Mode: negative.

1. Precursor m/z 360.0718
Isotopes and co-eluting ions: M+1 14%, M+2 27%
1. 150.0417 Th / 1.00 = C5H4N5O-
2. 324.0943 Th / 0.48 = C12H14N5O6-
3. 192.0522 Th / 0.23 = C7H6N5O2-
4. 133.0151 Th / 0.17
5. 164.0573 Th / 0.13 = C6H6N5O-
6. 282.0839 Th / 0.12 = C10H12N5O5-
7. 108.0198 Th / 0.06 = C4H2N3O-
8. 204.0525 Th / 0.05 = C8H6N5O2-
9. 134.0355 Th / 0.04 = C6H4N3O-
10. 264.0735 Th / 0.04 = C10H10N5O4-
11. 325.0987 Th / 0.03
12. 107.0360 Th / 0.02
Result: Likely formula C12H15N5O6 ([M+Cl]-, ion C12H15ClN5O6-). Likely class: Purine nucleosides. (p = 0.98). tR 2.2 min. Energy setting: 35.
Chance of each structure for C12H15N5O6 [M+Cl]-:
CC(=O)OCC1OC(n2cnc3c(=O)[nH]c(N)nc32)C(O)C1O: 0.18
CC(=O)Nc1nc2c(ncn2C2OC(CO)C(O)C2O)c(=O)[nH]1: 0.06
other: 0.76

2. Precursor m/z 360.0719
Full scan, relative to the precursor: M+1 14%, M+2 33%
1. 150.0417 Th / 1.00 = C5H4N5O-
2. 324.0945 Th / 0.52 = C12H14N5O6-
3. 192.0522 Th / 0.23 = C7H6N5O2-
4. 133.0152 Th / 0.20
5. 282.0841 Th / 0.14 = C10H12N5O5-
6. 164.0574 Th / 0.13 = C6H6N5O-
7. 204.0522 Th / 0.05 = C8H6N5O2-
8. 108.0198 Th / 0.05 = C4H2N3O-
9. 264.0731 Th / 0.04 = C10H10N5O4-
10. 134.0356 Th / 0.04
11. 246.0630 Th / 0.03
12. 325.0972 Th / 0.02
Result: Likely formula C12H15N5O6 ([M+Cl]-, ion C12H15ClN5O6-). Likely class: Purine nucleosides. (p = 0.98). tR 2.3 min. Energy setting: 35.
Chance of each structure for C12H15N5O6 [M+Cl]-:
CC(=O)OCC1OC(n2cnc3c(=O)[nH]c(N)nc32)C(O)C1O: 0.18
CC(=O)Nc1nc2c(ncn2C2OC(CO)C(O)C2O)c(=O)[nH]1: 0.06
other: 0.76

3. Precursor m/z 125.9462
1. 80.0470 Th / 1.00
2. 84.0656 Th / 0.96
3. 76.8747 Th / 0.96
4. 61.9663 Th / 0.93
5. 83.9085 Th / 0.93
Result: No confident match or formula. tR 2.3 min. Energy setting: 35.

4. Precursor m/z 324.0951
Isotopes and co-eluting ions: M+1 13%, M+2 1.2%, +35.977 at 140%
1. 150.0417 Th / 1.00 = C5H4N5O-
2. 133.0151 Th / 0.29
3. 192.0525 Th / 0.19 = C7H6N5O2-
4. 164.0569 Th / 0.13 = C6H6N5O-
5. 282.0842 Th / 0.10 = C10H12N5O5-
6. 108.0198 Th / 0.06 = C4H2N3O-
7. 110.8984 Th / 0.06
8. 324.0939 Th / 0.05 = precursor
9. 134.0351 Th / 0.04 = C6H4N3O-
10. 310.1799 Th / 0.04
11. 135.0810 Th / 0.04 = C9H11O-
12. 108.9015 Th / 0.04
13. 303.9724 Th / 0.04
14. 107.0358 Th / 0.04
15. 50.0381 Th / 0.04
16. 120.0136 Th / 0.03
17. 129.8598 Th / 0.03
18. 56.0651 Th / 0.03
19. 104.0309 Th / 0.03
20. 91.8866 Th / 0.03
Result: Ion formula C12H14N5O6-; adduct and structure open. Likely class: Purine nucleosides. (p = 1.00). tR 2.3 min. Energy setting: 35.

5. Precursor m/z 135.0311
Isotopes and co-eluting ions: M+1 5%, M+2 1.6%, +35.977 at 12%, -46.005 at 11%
1. 92.0250 Th / 1.00 = C4H2N3-
2. 135.0308 Th / 0.51 = precursor
3. 65.0141 Th / 0.26 = C3HN2-
4. 66.0094 Th / 0.09
5. 99.9253 Th / 0.08
Result: Ion formula C5H3N4O-; adduct and structure open. Likely class: Imidazopyrimidines. (p = 1.00). tR 2.3 min. Energy setting: 35.

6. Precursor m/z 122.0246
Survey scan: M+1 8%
1. 122.0240 Th / 1.00 = precursor
2. 78.0345 Th / 0.49 = C5H4N-
3. 94.0290 Th / 0.26 = C5H4NO-
4. 81.9387 Th / 0.25
Result: Likely formula C6H5NO2 ([M-H]-, ion C6H4NO2-). (p = 0.95). tR 2.2 min. Energy setting: 35.
Chance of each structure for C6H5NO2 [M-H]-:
Isonicotinic acid, O=C(O)c1ccncc1: 0.26
nicotinic acid, O=C(O)c1cccnc1: 0.09
other: 0.65

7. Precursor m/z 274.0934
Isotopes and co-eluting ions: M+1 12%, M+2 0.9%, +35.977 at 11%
1. 89.0240 Th / 1.00 = C3H5O3-
2. 274.0929 Th / 0.50 = precursor
3. 100.0399 Th / 0.13 = C4H6NO2-
4. 70.9456 Th / 0.09
5. 142.0504 Th / 0.06 = C6H8NO3-
6. 71.0135 Th / 0.06 = C3H3O2-
7. 58.0293 Th / 0.05 = C2H4NO-
8. 124.0400 Th / 0.04 = C6H6NO2-
9. 59.0133 Th / 0.04 = C2H3O2-
10. 232.0819 Th / 0.04
11. 196.1990 Th / 0.04
12. 96.0448 Th / 0.03
13. 237.0503 Th / 0.03
14. 90.9718 Th / 0.03
15. 112.0401 Th / 0.03
16. 90.1213 Th / 0.03
Result: Ion formula C11H16NO7-; adduct and structure open. (p = 1.00). tR 2.3 min. Energy setting: 35.

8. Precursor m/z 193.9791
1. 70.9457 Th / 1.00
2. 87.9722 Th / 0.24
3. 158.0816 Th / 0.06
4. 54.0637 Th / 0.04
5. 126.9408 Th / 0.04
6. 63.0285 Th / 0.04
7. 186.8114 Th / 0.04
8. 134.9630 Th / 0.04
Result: Unassigned. tR 2.3 min. Energy setting: 35.

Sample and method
Source: Vibrio cholerae
Instrument: Thermo Fusion Orbitrap
Sample metadata: strain: N16961 background; material: bacterial cells; method: hilic neg; sample source: Bacterial origin; factor: mutanat
Study: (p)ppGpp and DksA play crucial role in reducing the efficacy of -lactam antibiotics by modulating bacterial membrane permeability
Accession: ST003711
